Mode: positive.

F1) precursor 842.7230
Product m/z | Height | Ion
184.073 | 6 | C9H12O4+•
545.454 | 14 | C35H61O4+
547.473 | 11 | C35H63O4+
571.471 | 10 | C37H63O4+
573.485 | 9 | C37H65O4+
597.488 | 5 | C39H65O4+
599.501 | 7 | C39H67O4+
601.517 | 10 | C39H69O4+
825.690 | 11 | 
842.718 | 100 | precursor
Interpretation: Level 4: C53H96NO6+. Retention 591 s.

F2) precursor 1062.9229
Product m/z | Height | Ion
264.269 | 6 | C18H34N+
600.607 | 6 | C41H78NO+
618.619 | 15 | C41H80NO2+
1044.916 | 100 | C65H122NO8+ (loss of H2O)
1062.925 | 55 | precursor
Interpretation: C65H124NO9+; most likely C65H123NO9 as [M+H]+. No structure assigned. Likely class: Sphingolipids. Retention 605 s.
Chance of each structure for C65H123NO9 [M+H]+: 0.09 CCCCCCC=CCCCCCCCCCC(=O)OC1C(OCC(NC(=O)CCCCCCCCCCCCCCCCCCCCCC)C(O)C=CCCCCCCCCCCCCC)OC(CO)C(O)C1O (in silico) | 0.04 CCCCCCCCC=CCCCCCCCC(=O)OCC1OC(OCC(NC(=O)CCCCCCCCCCCCCCCCCCCCCC)C(O)C=CCCCCCCCCCCCCC)C(O)C(O)C1O (in silico) | 0.87 other

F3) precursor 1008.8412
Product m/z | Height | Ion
264.268 | 6 | C18H34N+
546.525 | 14 | 
564.535 | 11 | C36H70NO3+
990.832 | 100 | C60H112NO9+ (loss of H2O)
1008.840 | 31 | precursor
Interpretation: C60H114NO10+; most likely C60H113NO10 as [M+H]+. No structure assigned. Likely class: Sphingolipids. Retention 554 s.
Chance of each structure for C60H113NO10 [M+H]+: 0.50 CCCCCCC=CCCCCCCCCCC(=O)OC1C(OCC(NC(=O)C(O)CCCCCCCCCCCCCCCC)C(O)C=CCCCCCCCCCCCCC)OC(CO)C(O)C1O | 0.50 other

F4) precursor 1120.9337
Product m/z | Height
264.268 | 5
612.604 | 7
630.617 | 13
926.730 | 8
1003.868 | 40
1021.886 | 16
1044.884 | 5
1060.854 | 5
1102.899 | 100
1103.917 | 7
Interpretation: No confident match or formula. Retention 580 s.

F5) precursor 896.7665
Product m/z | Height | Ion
261.222 | 4 | 
263.238 | 6 | C18H31O+
337.274 | 5 | C21H37O3+
597.487 | 28 | C39H65O4+
599.500 | 100 | 
601.515 | 29 | 
861.730 | 8 | C57H97O5+ (loss of H2O + NH3)
879.740 | 70 | C57H99O6+ (loss of NH3)
893.888 | 5 | 
896.764 | 91 | precursor
Interpretation: triacylglycerol; TG 54:6; C57H98O6; [M+NH4]+. Only the total of carbons and double bonds is known. Retention 604 s.

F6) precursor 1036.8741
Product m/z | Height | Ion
264.269 | 5 | C18H34N+
574.556 | 15 | C38H72NO2+
592.566 | 14 | C38H74NO3+
1018.861 | 100 | C62H116NO9+ (loss of H2O)
1036.869 | 28 | precursor
Interpretation: C62H118NO10+; most likely C62H117NO10 as [M+H]+. No structure assigned. Likely class: Sphingolipids. Retention 572 s.
Chance of each structure for C62H117NO10 [M+H]+: 0.30 CCCCCCC=CCCCCCCCCCC(=O)OC1C(OCC(NC(=O)C(O)CCCCCCCCCCCCCCCCCC)C(O)C=CCCCCCCCCCCCCC)OC(CO)C(O)C1O | 0.05 CCCCCCC=CCCCCCCCCCC(=O)OC1C(OCC(NC(=O)C(O)CCCCCCCCCCCCCCCCCCCC)C(O)C=CCCCCCCCCCCC)OC(CO)C(O)C1O | 0.65 other

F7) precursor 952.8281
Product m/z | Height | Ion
601.520 | 2 | C39H69O4+
603.535 | 12 | C39H71O4+
606.552 | 2 | C38H72NO4+
607.554 | 2 | 
627.537 | 3 | C41H71O4+
629.550 | 2 | C41H73O4+
653.548 | 19 | C43H73O4+
655.566 | 5 | C43H75O4+
935.797 | 13 | 
952.829 | 100 | precursor
Interpretation: Composition C61H110NO6+; not identified further. Likely class: Glycerolipids. Retention 635 s.

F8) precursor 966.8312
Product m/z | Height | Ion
264.269 | 9 | C18H34N+
530.530 | 7 | 
548.538 | 17 | C36H70NO2+
948.822 | 100 | C58H110NO8+ (loss of H2O)
966.830 | 44 | precursor
Interpretation: C58H112NO9+; most likely C58H111NO9 as [M+H]+. No structure assigned. Retention 562 s.
Chance of each structure for C58H111NO9 [M+H]+: 0.17 CCCCCCCCCCCCCC=CC(O)C(COC1OC(CO)C(O)C(O)C1OC(=O)CCCCCCCCCCCCCCC)NC(=O)CCCCCCCCCCCCCCCCC (in silico) | 0.03 CCCCCCCCCCCCCC=CC(O)C(COC1OC(COC(=O)CCCCCCCCCCCCCCC)C(O)C(O)C1O)NC(=O)CCCCCCCCCCCCCCCCC (in silico) | 0.80 other

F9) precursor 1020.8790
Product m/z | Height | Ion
264.268 | 7 | C18H34N+
558.558 | 6 | 
576.570 | 14 | C38H74NO2+
602.586 | 4 | 
1002.866 | 100 | C62H116NO8+ (loss of H2O)
1020.874 | 73 | precursor
Interpretation: C62H118NO9+; most likely C62H117NO9 as [M+H]+. No structure assigned. Likely class: Sphingolipids. Retention 582 s.
Chance of each structure for C62H117NO9 [M+H]+: 0.09 CCCCCCC=CCCCCCCCCCC(=O)OC1C(OCC(NC(=O)CCCCCCCCCCCCCCCCCCC)C(O)C=CCCCCCCCCCCCCC)OC(CO)C(O)C1O (in silico) | 0.05 CCCCCCCCC=CCCCCCCCC(=O)OCC1OC(OCC(NC(=O)CCCCCCCCCCCCCCCCCCC)C(O)C=CCCCCCCCCCCCCC)C(O)C(O)C1O (in silico) | 0.86 other

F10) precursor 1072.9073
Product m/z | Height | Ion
264.270 | 5 | C18H34N+
610.593 | 5 | C42H76NO+
628.604 | 15 | C42H78NO2+
630.620 | 5 | C42H80NO2+
1054.900 | 100 | C66H120NO8+ (loss of H2O)
1072.906 | 67 | precursor
Interpretation: Lipid HexCer 60:5;O3 (C66H121NO9, [M+H]+); chains and positions are not fixed. Retention 585 s.

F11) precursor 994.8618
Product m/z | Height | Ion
264.268 | 8 | C18H34N+
548.539 | 6 | C36H70NO2+
558.559 | 5 | C38H72NO+
576.570 | 11 | C38H74NO2+
976.852 | 100 | C60H114NO8+ (loss of H2O)
994.862 | 40 | precursor
Interpretation: C60H116NO9+; most likely C60H115NO9 as [M+H]+. No structure assigned. Retention 579 s.
Chance of each structure for C60H115NO9 [M+H]+: 0.17 CCCCCCCCCCCCCC=CC(O)C(COC1OC(CO)C(O)C(O)C1OC(=O)CCCCCCCCCCCCCCC)NC(=O)CCCCCCCCCCCCCCCCCCC (in silico) | 0.04 CCCCCCCCCCCCCC=CC(O)C(COC1OC(COC(=O)CCCCCCCCCCCCCCC)C(O)C(O)C1O)NC(=O)CCCCCCCCCCCCCCCCCCC (in silico) | 0.79 other

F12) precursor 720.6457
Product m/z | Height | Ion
337.273 | 15 | C21H37O3+
339.289 | 29 | C21H39O3+
419.352 | 4 | C27H47O3+
421.367 | 29 | C27H49O3+
423.382 | 21 | C27H51O3+
579.531 | 7 | 
605.545 | 52 | 
685.610 | 100 | C45H81O4+ (loss of H2O + NH3)
703.623 | 24 | C45H83O5+ (loss of NH3)
720.645 | 81 | precursor
Interpretation: Level 3: DG 42:3 | C45H82O5 | [M+NH4]+. Only the total of carbons and double bonds is known. Retention 545 s.

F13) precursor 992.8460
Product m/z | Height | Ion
264.269 | 8 | C18H34N+
530.530 | 6 | 
548.539 | 16 | C36H70NO2+
974.837 | 100 | C60H112NO8+ (loss of H2O)
992.848 | 49 | precursor
Interpretation: C60H114NO9+; most likely C60H113NO9 as [M+H]+. No structure assigned. Likely class: Sphingolipids. Retention 564 s.
Chance of each structure for C60H113NO9 [M+H]+: 0.09 CCCCCCCCC=CCCCCCCCC(=O)OCC1OC(OCC(NC(=O)CCCCCCCCCCCCCCCCC)C(O)C=CCCCCCCCCCCCCC)C(O)C(O)C1O (in silico) | 0.06 CCCCCCC=CCCCCCCCCCC(=O)OC1C(OCC(NC(=O)CCCCCCCCCCCCCCCCC)C(O)C=CCCCCCCCCCCCCC)OC(CO)C(O)C1O (in silico) | 0.85 other

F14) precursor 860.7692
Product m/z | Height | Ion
561.486 | 68 | C36H65O4+
563.501 | 67 | C36H67O4+
573.486 | 14 | C37H65O4+
575.501 | 62 | C37H67O4+
587.502 | 42 | C38H67O4+
589.516 | 43 | C38H69O4+
601.517 | 47 | C39H69O4+
603.532 | 6 | C39H71O4+
843.739 | 16 | 
860.762 | 100 | 
Interpretation: Precursor ion composition C54H102NO6+; no structure assigned. Retention 620 s.

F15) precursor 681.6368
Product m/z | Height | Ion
341.306 | 11 | C21H41O3+
395.362 | 6 | 
396.348 | 6 | 
397.371 | 10 | C25H49O3+
496.268 | 10 | 
552.339 | 12 | 
608.392 | 6 | 
663.632 | 100 | C43H83O4+ (loss of H2O)
664.459 | 31 | 
681.628 | 13 | 
Interpretation: Ion formula probably C43H85O5+. Retention 581 s.

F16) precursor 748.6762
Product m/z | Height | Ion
184.074 | 6 | 
337.273 | 7 | C21H37O3+
339.289 | 34 | C21H39O3+
426.404 | 5 | 
449.400 | 39 | C29H53O3+
451.416 | 10 | C29H55O3+
633.583 | 11 | C41H77O4+ (loss of C6H13NO)
713.643 | 100 | C47H85O4+ (loss of H2O + NH3)
731.653 | 27 | C47H87O5+ (loss of NH3)
748.674 | 90 | 
Interpretation: Lipid: DG 18:1_26:2 (C47H86O5, [M+NH4]+). Retention 566 s.

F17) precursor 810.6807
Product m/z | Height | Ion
252.270 | 2 | C17H34N+
264.268 | 13 | C18H34N+
537.479 | 2 | 
551.495 | 2 | 
618.617 | 3 | C41H80NO2+ (loss of C7H12O6)
630.614 | 25 | C46H78+•
632.632 | 5 | C42H82NO2+ (loss of C6H10O6)
648.626 | 9 | C42H82NO3+ (loss of C6H10O5)
792.667 | 5 | C48H90NO7+ (loss of H2O)
810.678 | 100 | precursor
Interpretation: Head-group and chain ions give hexosylceramide: HexCer 18:1;O2/24:1, C48H91NO8, [M+H]+. Retention 616 s.

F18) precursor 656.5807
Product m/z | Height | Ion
341.307 | 5 | C21H41O3+
355.286 | 19 | C21H39O4+
369.302 | 6 | C22H41O4+
383.316 | 85 | C23H43O4+
411.347 | 13 | C25H47O4+
523.461 | 3 | 
551.502 | 47 | C35H67O4+ (loss of C4H11NO2)
579.541 | 6 | 
639.569 | 3 | 
656.581 | 100 | precursor
Interpretation: C39H78NO6+; most likely C39H74O6 as [M+NH4]+. No structure assigned. Likely class: Glycerolipids. Retention 532 s.

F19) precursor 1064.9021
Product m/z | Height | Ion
264.270 | 3 | 
409.296 | 3 | 
427.307 | 17 | C24H43O6+
602.588 | 12 | C40H76NO2+
620.598 | 34 | C40H78NO3+
628.602 | 3 | 
638.609 | 12 | C40H80NO4+
646.613 | 4 | 
1046.892 | 100 | C64H120NO9+ (loss of H2O)
1064.901 | 33 | precursor
Interpretation: C64H122NO10+; most likely C64H121NO10 as [M+H]+. No structure assigned. Likely class: Sphingolipids. Retention 585 s.
Chance of each structure for C64H121NO10 [M+H]+: 0.29 CCCCCCC=CCCCCCCCCCC(=O)OC1C(OCC(NC(=O)C(O)CCCCCCCCCCCCCCCCCCCC)C(O)C=CCCCCCCCCCCCCC)OC(CO)C(O)C1O | 0.71 other

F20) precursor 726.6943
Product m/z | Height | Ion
341.305 | 9 | C21H41O3+
425.399 | 11 | C27H53O3+
691.659 | 100 | C45H87O4+ (loss of H2O + NH3)
726.695 | 12 | precursor
Interpretation: Ion formula probably C45H92NO5+. Retention 599 s.

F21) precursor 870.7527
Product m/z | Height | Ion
263.238 | 7 | C18H31O+
571.471 | 33 | C37H63O4+
573.484 | 100 | 
575.501 | 31 | C37H67O4+
597.486 | 11 | C39H65O4+
599.500 | 89 | 
601.517 | 18 | C39H69O4+
835.715 | 10 | C55H95O5+ (loss of H2O + NH3)
853.724 | 71 | C55H97O6+ (loss of NH3)
870.747 | 96 | precursor
Interpretation: triacylglycerol; TG 52:5; C55H96O6; [M+NH4]+. Sum composition; the individual chains are not resolved. Retention 602 s.

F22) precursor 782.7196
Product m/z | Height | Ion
264.269 | 7 | C18H34N+
495.444 | 4 | C31H59O4+
509.455 | 35 | C32H61O4+
523.470 | 30 | C33H63O4+
537.486 | 30 | C34H65O4+
551.499 | 5 | 
602.585 | 13 | 
620.598 | 4 | C40H78NO3+ (loss of C8H18O3)
723.489 | 4 | 
782.716 | 100 | precursor
Interpretation: triacylglycerol; TG 45:0; C48H92O6; [M+NH4]+. Only the total of carbons and double bonds is known. Retention 614 s.

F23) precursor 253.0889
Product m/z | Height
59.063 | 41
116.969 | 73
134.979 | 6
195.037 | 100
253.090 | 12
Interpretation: Not annotated. Retention 601 s.

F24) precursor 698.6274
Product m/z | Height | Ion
340.295 | 5 | 
341.306 | 100 | C21H41O3+
398.371 | 4 | 
399.376 | 4 | 
607.567 | 7 | C39H75O4+ (loss of C3H9NO2)
663.614 | 36 | 
681.600 | 13 | C42H81O6+ (loss of NH3)
698.630 | 64 | precursor
Interpretation: Composition C42H84NO6+; not identified further. Likely class: Glycerolipids. Retention 565 s.

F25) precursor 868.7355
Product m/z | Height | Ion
569.457 | 4 | C37H61O4+
571.472 | 19 | C37H63O4+
573.486 | 17 | C37H65O4+
595.473 | 3 | C39H63O4+
597.487 | 15 | C39H65O4+
599.501 | 9 | C39H67O4+
601.514 | 5 | 
833.710 | 2 | C55H93O5+ (loss of H2O + NH3)
851.706 | 16 | 
868.735 | 100 | precursor
Interpretation: Composition C55H98NO6+; not identified further. Retention 594 s.

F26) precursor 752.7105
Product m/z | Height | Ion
339.289 | 39 | C21H39O3+
453.430 | 54 | C29H57O3+
717.674 | 100 | C47H89O4+ (loss of H2O + NH3)
735.679 | 5 | 
752.710 | 49 | precursor
Interpretation: C47H94NO5+; most likely C47H90O5 as [M+NH4]+. No structure assigned. Likely class: Glycerolipids. Retention 601 s.

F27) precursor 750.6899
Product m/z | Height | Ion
339.289 | 37 | C21H39O3+
365.310 | 4 | 
425.400 | 6 | C27H53O3+
451.414 | 45 | C29H55O3+
453.432 | 5 | C29H57O3+
715.661 | 100 | C47H87O4+ (loss of H2O + NH3)
729.630 | 4 | 
733.666 | 8 | 
750.693 | 77 | precursor
Interpretation: C47H92NO5+; most likely C47H88O5 as [M+NH4]+. No structure assigned. Likely class: Glycerolipids. Retention 584 s.

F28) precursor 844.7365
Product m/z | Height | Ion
545.456 | 24 | C35H61O4+
547.470 | 70 | C35H63O4+
549.487 | 19 | C35H65O4+
571.471 | 25 | C37H63O4+
573.485 | 77 | C37H65O4+
575.501 | 21 | C37H67O4+
599.502 | 37 | C39H67O4+
601.517 | 18 | C39H69O4+
827.709 | 32 | C53H95O6+ (loss of NH3)
844.728 | 100 | 
Interpretation: [M+NH4]+ of TG 50:4, C53H94O6 (rule-based lipid annotation). Retention 602 s.

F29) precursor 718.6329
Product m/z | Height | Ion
184.074 | 21 | C9H12O4+•
282.280 | 100 | C18H36NO+
339.290 | 86 | C21H39O3+
341.306 | 36 | C21H41O3+
417.338 | 24 | C27H45O3+
577.517 | 50 | C37H69O4+ (loss of C8H15NO)
603.533 | 43 | C39H71O4+ (loss of C6H13NO)
683.598 | 44 | C45H79O4+ (loss of H2O + NH3)
701.610 | 70 | C45H81O5+ (loss of NH3)
718.628 | 77 | precursor
Interpretation: Level 4: C45H84NO5+. Retention 533 s.

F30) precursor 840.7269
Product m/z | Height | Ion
264.269 | 18 | C18H34N+
642.654 | 14 | C44H84NO+ (loss of C6H14O7)
660.664 | 46 | C44H86NO2+ (loss of C6H12O6)
678.674 | 7 | C44H88NO3+ (loss of C6H10O5)
822.717 | 100 | C50H96NO7+ (loss of H2O)
840.725 | 37 | precursor
Interpretation: C50H98NO8+; most likely C50H97NO8 as [M+H]+. No structure assigned. Likely class: Sphingolipids. Retention 533 s.

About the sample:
Source: Mus musculus
This injection: strain: BKS (C57BLKS/J); material: sciatic nerve; genotype: wild type; treatment: high-fat diet (54% kcal lard); method: QTOF positive mode; time: 36 weeks of age
Data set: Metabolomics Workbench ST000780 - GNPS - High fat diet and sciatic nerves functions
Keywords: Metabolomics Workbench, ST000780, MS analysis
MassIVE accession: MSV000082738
